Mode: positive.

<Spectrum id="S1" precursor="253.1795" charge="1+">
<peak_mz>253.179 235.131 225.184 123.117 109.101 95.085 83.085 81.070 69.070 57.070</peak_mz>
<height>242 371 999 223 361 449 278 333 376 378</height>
<ion>"C15H25O3+ precursor" "" "C14H25O2+" "C9H15+" "C8H13+" "C7H11+" "C6H11+" "C6H9+" "C5H9+" "C4H9+"</ion>
</Spectrum>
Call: Composition C15H25O3+; not identified further. Confidence 1.00. It comes off at 640 s.

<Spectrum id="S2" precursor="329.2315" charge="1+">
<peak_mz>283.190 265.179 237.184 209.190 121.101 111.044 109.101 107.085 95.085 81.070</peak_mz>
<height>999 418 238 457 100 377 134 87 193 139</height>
<ion>"C16H27O4+" "C16H25O3+" "C15H25O2+" "C14H25O+" "C9H13+" "C6H7O2+" "C8H13+" "C8H11+" "C7H11+" "C6H9+"</ion>
</Spectrum>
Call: Ion C18H33O5+, likely [M+H]+ of C18H32O5; structure open. Confidence 0.87. It comes off at 651 s.

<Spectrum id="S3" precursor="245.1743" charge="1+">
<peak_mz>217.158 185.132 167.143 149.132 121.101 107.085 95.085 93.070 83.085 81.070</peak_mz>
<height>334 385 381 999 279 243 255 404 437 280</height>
<ion>"" "" "C11H19O+" "C11H17+" "C9H13+" "C8H11+" "C7H11+" "C7H9+" "C6H11+" "C6H9+"</ion>
</Spectrum>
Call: Composition C13H25O4+; not identified further. Confidence 1.00. It comes off at 645 s.

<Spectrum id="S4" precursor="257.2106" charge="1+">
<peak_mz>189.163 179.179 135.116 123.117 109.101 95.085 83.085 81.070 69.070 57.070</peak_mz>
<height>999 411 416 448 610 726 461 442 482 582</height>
<ion>"C14H21+" "C13H23+" "C10H15+" "C9H15+" "C8H13+" "C7H11+" "C6H11+" "C6H9+" "C5H9+" "C4H9+"</ion>
</Spectrum>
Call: Ion C15H29O3+, likely [M+H]+ of C15H28O3; structure open. Confidence 0.96. It comes off at 646 s.

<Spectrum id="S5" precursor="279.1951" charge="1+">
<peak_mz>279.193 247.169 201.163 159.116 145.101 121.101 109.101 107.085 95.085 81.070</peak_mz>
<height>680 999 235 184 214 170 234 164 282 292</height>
<ion>"C17H27O3+ precursor" "C16H23O2+" "C15H21+" "C12H15+" "C11H13+" "C9H13+" "C8H13+" "C8H11+" "C7H11+" "C6H9+"</ion>
</Spectrum>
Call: Composition C17H27O3+; not identified further. Confidence 0.99. It comes off at 641 s.

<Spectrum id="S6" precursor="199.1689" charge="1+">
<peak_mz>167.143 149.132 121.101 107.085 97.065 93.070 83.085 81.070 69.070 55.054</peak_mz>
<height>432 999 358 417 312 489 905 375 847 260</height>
<ion>"C11H19O+" "C11H17+" "C9H13+" "C8H11+" "C6H9O+" "C7H9+" "C6H11+" "C6H9+" "C5H9+" "C4H7+"</ion>
</Spectrum>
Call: Composition C12H23O2+; not identified further. Confidence 1.00. It comes off at 649 s.

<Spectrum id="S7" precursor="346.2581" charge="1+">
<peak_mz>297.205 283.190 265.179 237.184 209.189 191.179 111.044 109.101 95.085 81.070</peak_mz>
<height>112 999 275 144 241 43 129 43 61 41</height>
<ion>"C17H29O4+" "C16H27O4+" "C16H25O3+" "C15H25O2+" "C14H25O+" "" "C6H7O2+" "C8H13+" "C7H11+" "C6H9+"</ion>
</Spectrum>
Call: Ion C18H36NO5+, likely [M+NH4]+ of C18H32O5; structure open. Confidence 0.99. It comes off at 650 s.

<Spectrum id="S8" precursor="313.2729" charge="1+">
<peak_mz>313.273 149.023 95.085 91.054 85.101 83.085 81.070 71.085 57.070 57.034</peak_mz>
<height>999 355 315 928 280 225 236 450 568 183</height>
<ion>"C19H37O3+ precursor" "" "C7H11+" "C7H7+" "C6H13+" "C6H11+" "C6H9+" "C5H11+" "C4H9+" "C3H5O+"</ion>
</Spectrum>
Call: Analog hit: MG 22:0 | [M+H-H2O]+ | delta -84.0939 | -C6H12. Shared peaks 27, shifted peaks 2. That gives C19H37O3+. Treat the relationship as a lead only. It comes off at 651 s.

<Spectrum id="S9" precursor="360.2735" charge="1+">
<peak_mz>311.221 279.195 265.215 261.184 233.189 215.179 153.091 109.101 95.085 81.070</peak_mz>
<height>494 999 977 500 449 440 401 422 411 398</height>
<ion>"C18H31O4+" "C17H27O3+" "C17H29O2+" "C17H25O2+" "C16H25O+" "C16H23+" "C9H13O2+" "C8H13+" "C7H11+" "C6H9+"</ion>
</Spectrum>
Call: Composition C19H38NO5+; not identified further. Confidence 1.00. It comes off at 647 s.

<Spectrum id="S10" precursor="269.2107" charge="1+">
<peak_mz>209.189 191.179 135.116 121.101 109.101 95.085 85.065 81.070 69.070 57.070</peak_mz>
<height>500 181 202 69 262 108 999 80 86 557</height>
<ion>"C14H25O+" "C14H23+" "C10H15+" "C9H13+" "C8H13+" "C7H11+" "C5H9O+" "C6H9+" "C5H9+" "C4H9+"</ion>
</Spectrum>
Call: Composition C16H29O3+; not identified further. Confidence 0.98. It comes off at 650 s.

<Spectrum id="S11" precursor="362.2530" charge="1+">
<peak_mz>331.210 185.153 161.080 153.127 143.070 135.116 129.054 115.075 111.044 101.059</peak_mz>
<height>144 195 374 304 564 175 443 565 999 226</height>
<ion>"C17H31O6+" "C11H21O2+" "C7H13O4+" "C10H17O+" "C7H11O3+" "C10H15+" "C6H9O3+" "C6H11O2+" "C6H7O2+" "C5H9O2+"</ion>
</Spectrum>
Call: Composition C18H36NO6+; not identified further. Likely class: Fatty Acyls. Confidence 1.00. It comes off at 645 s.

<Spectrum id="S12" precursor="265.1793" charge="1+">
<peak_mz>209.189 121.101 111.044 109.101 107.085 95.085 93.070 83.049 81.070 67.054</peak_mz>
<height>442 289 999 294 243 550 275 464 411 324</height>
<ion>"" "C9H13+" "C6H7O2+" "C8H13+" "C8H11+" "C7H11+" "C7H9+" "C5H7O+" "C6H9+" "C5H7+"</ion>
</Spectrum>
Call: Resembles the [M+H]+ spectrum of Sclareolide (CC1(C)CCCC2(C)C1CCC1(C)OC(=O)CC12, m/z 251.2006); the precursor differs by +O -H2. 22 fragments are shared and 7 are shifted. That gives C16H24O3 ([M+H]+). The link is tentative. May be an in-source fragment of S7. It comes off at 651 s.

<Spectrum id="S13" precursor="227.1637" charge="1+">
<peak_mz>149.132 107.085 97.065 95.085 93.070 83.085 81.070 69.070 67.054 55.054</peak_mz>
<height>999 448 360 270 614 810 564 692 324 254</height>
<ion>"C11H17+" "C8H11+" "C6H9O+" "C7H11+" "C7H9+" "C6H11+" "C6H9+" "C5H9+" "C5H7+" "C4H7+"</ion>
</Spectrum>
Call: Composition C13H23O3+; not identified further. Likely class: Fatty Acyls. Confidence 1.00. It comes off at 645 s.

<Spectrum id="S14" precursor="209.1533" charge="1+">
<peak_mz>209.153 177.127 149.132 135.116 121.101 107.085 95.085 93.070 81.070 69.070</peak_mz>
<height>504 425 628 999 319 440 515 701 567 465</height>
<ion>"C13H21O2+ precursor" "C12H17O+" "C11H17+" "C10H15+" "C9H13+" "C8H11+" "C7H11+" "C7H9+" "C6H9+" "C5H9+"</ion>
</Spectrum>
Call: Composition C13H21O2+; not identified further. Possibly formed in the source. Confidence 1.00. It comes off at 642 s.

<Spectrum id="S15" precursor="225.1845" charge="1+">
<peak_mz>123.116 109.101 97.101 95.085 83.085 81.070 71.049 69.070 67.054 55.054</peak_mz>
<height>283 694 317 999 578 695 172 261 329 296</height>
<ion>"C9H15+" "C8H13+" "C7H13+" "C7H11+" "C6H11+" "C6H9+" "C4H7O+" "C5H9+" "C5H7+" "C4H7+"</ion>
</Spectrum>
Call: Composition C14H25O2+; not identified further. Confidence 1.00. It comes off at 650 s.

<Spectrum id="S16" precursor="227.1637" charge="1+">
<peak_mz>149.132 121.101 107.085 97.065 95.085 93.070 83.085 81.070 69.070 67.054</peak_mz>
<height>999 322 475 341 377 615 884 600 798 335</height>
<ion>"C11H17+" "C9H13+" "C8H11+" "C6H9O+" "C7H11+" "C7H9+" "C6H11+" "C6H9+" "C5H9+" "C5H7+"</ion>
</Spectrum>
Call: Composition C13H23O3+; not identified further. Likely class: Fatty Acyls. Confidence 1.00. It comes off at 651 s.

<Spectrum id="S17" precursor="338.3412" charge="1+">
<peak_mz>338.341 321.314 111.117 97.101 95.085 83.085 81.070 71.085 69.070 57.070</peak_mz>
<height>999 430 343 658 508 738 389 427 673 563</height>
<ion>"C22H44NO+ precursor" "C22H41O+" "C8H15+" "C7H13+" "C7H11+" "C6H11+" "C6H9+" "C5H11+" "C5H9+" "C4H9+"</ion>
</Spectrum>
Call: [M+H]+ of FA 22:1 amide, C22H43NO; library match, given at the level the spectrum supports. It comes off at 638 s.

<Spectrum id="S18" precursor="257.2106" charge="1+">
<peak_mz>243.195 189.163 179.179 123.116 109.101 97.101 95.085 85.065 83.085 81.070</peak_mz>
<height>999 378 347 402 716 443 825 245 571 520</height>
<ion>"C14H27O3+" "C14H21+" "C13H23+" "C9H15+" "C8H13+" "C7H13+" "C7H11+" "C5H9O+" "C6H11+" "C6H9+"</ion>
</Spectrum>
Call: Composition C15H29O3+; not identified further. Confidence 1.00. It comes off at 652 s.

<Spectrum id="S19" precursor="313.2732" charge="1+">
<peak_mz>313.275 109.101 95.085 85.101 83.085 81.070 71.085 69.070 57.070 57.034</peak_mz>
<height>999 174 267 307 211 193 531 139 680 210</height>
<ion>"C19H37O3+ precursor" "C8H13+" "C7H11+" "C6H13+" "C6H11+" "C6H9+" "C5H11+" "C5H9+" "C4H9+" "C3H5O+"</ion>
</Spectrum>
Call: Composition C19H37O3+; not identified further. Likely class: Glycerolipids. Confidence 1.00. It comes off at 640 s.

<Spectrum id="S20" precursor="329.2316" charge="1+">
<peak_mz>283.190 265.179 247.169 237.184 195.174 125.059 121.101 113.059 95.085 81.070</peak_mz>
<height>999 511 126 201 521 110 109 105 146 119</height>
<ion>"C16H27O4+" "C16H25O3+" "C16H23O2+" "C15H25O2+" "C13H23O+" "C7H9O2+" "C9H13+" "C6H9O2+" "C7H11+" "C6H9+"</ion>
</Spectrum>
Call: Ion C18H33O5+, likely [M+H]+ of C18H32O5; structure open. Confidence 0.89. It comes off at 643 s.

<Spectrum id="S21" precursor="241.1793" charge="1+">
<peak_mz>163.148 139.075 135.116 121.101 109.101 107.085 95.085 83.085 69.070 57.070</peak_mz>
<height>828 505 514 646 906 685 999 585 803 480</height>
<ion>"" "C8H11O2+" "C10H15+" "C9H13+" "C8H13+" "C8H11+" "C7H11+" "C6H11+" "C5H9+" "C4H9+"</ion>
</Spectrum>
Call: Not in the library, but it fragments like FA 14:1 offset by +13.9793 = +O -H2. (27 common, 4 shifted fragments) Likely C14H24O3, observed as [M+H]+. Likely change: CH2 oxidized to a carbonyl. Treat the relationship as a lead only. It comes off at 649 s.

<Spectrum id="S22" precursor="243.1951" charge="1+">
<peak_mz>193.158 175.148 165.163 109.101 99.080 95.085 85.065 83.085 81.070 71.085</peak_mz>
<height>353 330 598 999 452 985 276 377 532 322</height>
<ion>"C13H21O+" "C13H19+" "C12H21+" "C8H13+" "C6H11O+" "C7H11+" "C5H9O+" "C6H11+" "C6H9+" "C5H11+"</ion>
</Spectrum>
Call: Ion C14H27O3+, likely [M+H]+ of C14H26O3; structure open. Confidence 0.99. It comes off at 639 s.
Possible structures for C14H26O3 [M+H]+ (probability): methyl 8-oxotridecanoate, CCCCCC(=O)CCCCCCC(=O)OC 0.09; methyl 12-oxotridecanoate, COC(=O)CCCCCCCCCCC(C)=O 0.04; methyl 9-oxotridecanoate, CCCCC(=O)CCCCCCCC(=O)OC 0.04; not listed 0.83

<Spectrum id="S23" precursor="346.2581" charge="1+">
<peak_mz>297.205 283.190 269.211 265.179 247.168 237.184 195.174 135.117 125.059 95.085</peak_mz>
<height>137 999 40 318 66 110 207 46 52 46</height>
<ion>"C17H29O4+" "C16H27O4+" "C16H29O3+" "C16H25O3+" "C16H23O2+" "C15H25O2+" "C13H23O+" "C10H15+" "C7H9O2+" "C7H11+"</ion>
</Spectrum>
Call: Ion C18H36NO5+, likely [M+NH4]+ of C18H32O5; structure open. Confidence 0.98. It comes off at 642 s.

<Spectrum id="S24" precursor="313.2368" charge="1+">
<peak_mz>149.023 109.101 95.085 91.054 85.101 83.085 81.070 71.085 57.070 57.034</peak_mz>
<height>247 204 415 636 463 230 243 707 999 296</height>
<ion>"" "C8H13+" "C7H11+" "C7H7+" "C6H13+" "C6H11+" "C6H9+" "C5H11+" "C4H9+" "C3H5O+"</ion>
</Spectrum>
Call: Composition C18H33O4+; not identified further. Confidence 0.95. It comes off at 648 s.

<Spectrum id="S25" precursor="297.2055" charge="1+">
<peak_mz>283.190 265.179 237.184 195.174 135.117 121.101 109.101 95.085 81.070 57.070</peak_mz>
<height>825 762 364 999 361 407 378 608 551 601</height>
<ion>"C16H27O4+" "C16H25O3+" "C15H25O2+" "C13H23O+" "C10H15+" "C9H13+" "C8H13+" "C7H11+" "C6H9+" "C4H9+"</ion>
</Spectrum>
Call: Ion formula probably C17H29O4+. Confidence 0.80. It comes off at 644 s.

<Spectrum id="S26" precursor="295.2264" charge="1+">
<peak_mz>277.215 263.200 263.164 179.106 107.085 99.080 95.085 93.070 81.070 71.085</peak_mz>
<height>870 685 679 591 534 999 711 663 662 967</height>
<ion>"C18H29O2+" "C17H27O2+" "" "C11H15O2+" "C8H11+" "C6H11O+" "C7H11+" "C7H9+" "C6H9+" "C5H11+"</ion>
</Spectrum>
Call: Composition C18H31O3+; not identified further. Likely class: Fatty Acyls. Confidence 1.00. It comes off at 641 s.

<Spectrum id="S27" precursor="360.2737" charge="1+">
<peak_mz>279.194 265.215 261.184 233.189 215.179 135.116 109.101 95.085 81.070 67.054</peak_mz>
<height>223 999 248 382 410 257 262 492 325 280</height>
<ion>"C17H27O3+" "C17H29O2+" "C17H25O2+" "C16H25O+" "C16H23+" "C10H15+" "C8H13+" "C7H11+" "C6H9+" "C5H7+"</ion>
</Spectrum>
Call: Composition C19H38NO5+; not identified further. Confidence 0.99. It comes off at 653 s.

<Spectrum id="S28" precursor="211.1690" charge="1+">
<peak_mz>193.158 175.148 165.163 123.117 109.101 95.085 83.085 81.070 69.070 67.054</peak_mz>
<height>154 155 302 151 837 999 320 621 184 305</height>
<ion>"C13H21O+" "C13H19+" "C12H21+" "C9H15+" "C8H13+" "C7H11+" "C6H11+" "C6H9+" "C5H9+" "C5H7+"</ion>
</Spectrum>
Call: Composition C13H23O2+; not identified further. Confidence 1.00. It comes off at 640 s.

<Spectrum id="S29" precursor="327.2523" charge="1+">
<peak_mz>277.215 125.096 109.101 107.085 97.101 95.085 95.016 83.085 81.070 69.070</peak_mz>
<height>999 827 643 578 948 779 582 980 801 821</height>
<ion>"C18H29O2+" "C8H13O+" "C8H13+" "C8H11+" "C7H13+" "C7H11+" "" "C6H11+" "C6H9+" "C5H9+"</ion>
</Spectrum>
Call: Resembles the [M+H-H2O]+ spectrum of FA 18:1;O methyl ester (m/z 295.2632); the precursor differs by +O2. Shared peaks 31, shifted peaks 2. Ion formula C19H35O4+. Suggests two more oxygens. The link is tentative. It comes off at 653 s.

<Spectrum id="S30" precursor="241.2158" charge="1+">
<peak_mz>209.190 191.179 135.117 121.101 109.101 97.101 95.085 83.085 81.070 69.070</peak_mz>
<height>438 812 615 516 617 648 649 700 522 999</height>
<ion>"C14H25O+" "C14H23+" "" "C9H13+" "C8H13+" "C7H13+" "C7H11+" "C6H11+" "C6H9+" "C5H9+"</ion>
</Spectrum>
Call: Ion C15H29O2+, likely [M+H]+ of C15H28O2; structure open. Likely class: Fatty Acyls. Confidence 0.77. It comes off at 638 s.

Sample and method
Source given for the study: environmental samples
This injection: method: laboratory 16; extract: PPL solid-phase extraction; material: algae extract 15% in marine DOM
Title: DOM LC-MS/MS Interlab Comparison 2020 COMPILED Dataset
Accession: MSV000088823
